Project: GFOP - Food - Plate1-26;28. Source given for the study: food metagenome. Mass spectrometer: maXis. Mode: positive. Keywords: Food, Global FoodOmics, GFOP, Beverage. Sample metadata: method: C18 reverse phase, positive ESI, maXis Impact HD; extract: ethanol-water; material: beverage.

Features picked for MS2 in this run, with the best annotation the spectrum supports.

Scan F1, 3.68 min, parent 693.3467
WEAK (≤ 5 %)	353.1856	690.2667	341.1692 [C12H21N8O4+]	324.1447 [C16H22NO6+]	325.1930 [C20H25N2O2+]	648.3251 [C32H42N9O6+]	676.3328	677.3255	539.2544	135.0460	145.0310
MEDIUM (5–25 %)	693.3476 [C33H45N10O7+ (precursor)]	155.0921	159.0923 [C10H11N2+]	110.0717 [C5H8N3+]	164.0435	240.0985 [C10H14N3O4+]
STRONG (> 25 %)	163.0392
-> C33H45N10O7+; most likely C33H44N10O7 as [M+H]+. No structure assigned. Likely class: Polypeptides.

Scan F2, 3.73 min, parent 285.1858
MEDIUM (5–25 %)	195.1166	107.0864 [C8H11+]	119.0852 [C9H11+]	184.1226
STRONG (> 25 %)	183.1171 [C14H15+]	239.1793 [C18H23+]	145.1013 [C11H13+]	285.1850 [C19H25O2+ (precursor)]	157.1025 [C12H13+]	131.0867 [C10H11+]	211.1488 [C16H19+]	197.1322	169.1019 [C13H13+]	143.0859 [C11H11+]	159.1177 [C12H15+]	155.0857 [C12H11+]	105.0711 [C8H9+]	229.1225 [C15H17O2+]
-> Ion formula C19H25O2+; adduct and structure open.

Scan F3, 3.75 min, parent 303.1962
MEDIUM (5–25 %)	197.1307	107.0872	143.0865 [C11H11+]	185.1337 [C14H17+]	133.1018 [C10H13+]
STRONG (> 25 %)	211.1482 [C16H19+]	131.0859 [C10H11+]	119.0861 [C9H11+]	285.1854 [C19H25O2+]	183.1180 [C14H15+]	145.1027 [C11H13+]	169.1022 [C13H13+]	155.0852 [C12H11+]	239.1807 [C18H23+]	105.0696 [C8H9+]	229.1230 [C15H17O2+]	157.1015 [C12H13+]	159.1181 [C12H15+]
-> Ion formula C19H27O3+; adduct and structure open.

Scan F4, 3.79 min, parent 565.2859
MEDIUM (5–25 %)	324.1466 [C17H18N5O2+]	548.2631 [C28H34N7O5+]	160.0956	279.1264	296.1488 [C11H18N7O3+]	341.1742 [C17H21N6O2+]	163.0394	307.1213 [C17H15N4O2+]	197.1286 [C10H17N2O2+]	111.0757	521.2667	187.0864	411.2039 [C22H27N4O4+]
STRONG (> 25 %)	159.0918 [C10H11N2+]	110.0717 [C5H8N3+]	565.2883 [C28H37N8O5+ (precursor)]	155.0928 [C6H11N4O+]	520.2657
-> C28H37N8O5+; most likely C28H36N8O5 as [M+H]+. No structure assigned. Likely class: Polypeptides.
Ranked candidates for C28H36N8O5 [M+H]+: CC(C)CC(NC(=O)C1CCC(=O)N1)C(=O)NC(Cc1c[nH]c2ccccc12)C(=O)NC(Cc1cnc[nH]1)C(N)=O (in silico) (0.12); CCC(C)C(NC(=O)C1CCC(=O)N1)C(=O)NC(Cc1c[nH]c2ccccc12)C(=O)NC(Cc1cnc[nH]1)C(N)=O (in silico) (0.06); other (0.82)

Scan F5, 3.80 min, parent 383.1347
WEAK (≤ 5 %)	146.0316	117.0344	149.0584	151.0790	188.0680	191.0706
MEDIUM (5–25 %)	135.0440 [C8H7O2+]	164.0434	178.0580
STRONG (> 25 %)	163.0397	177.0538	145.0292 [C9H5O2+]
-> C18H23O9+; most likely C18H22O9 as [M+H]+. No structure assigned.
Ranked candidates for C18H22O9 [M+H]+: Ethyl chlorogenate, CCOC(=O)C1(O)CC(O)C(O)C(OC(=O)C=Cc2ccc(O)c(O)c2)C1 (0.44); Ethyl 4-O-caffeoylquinate, CCOC(=O)C1(O)CC(O)C(OC(=O)C=Cc2ccc(O)c(O)c2)C(O)C1 (0.06); COC(=O)C1(O)CC(O)C(OC(=O)C=Cc2ccc(O)c(OC)c2)C(O)C1 (0.03); other (0.47)
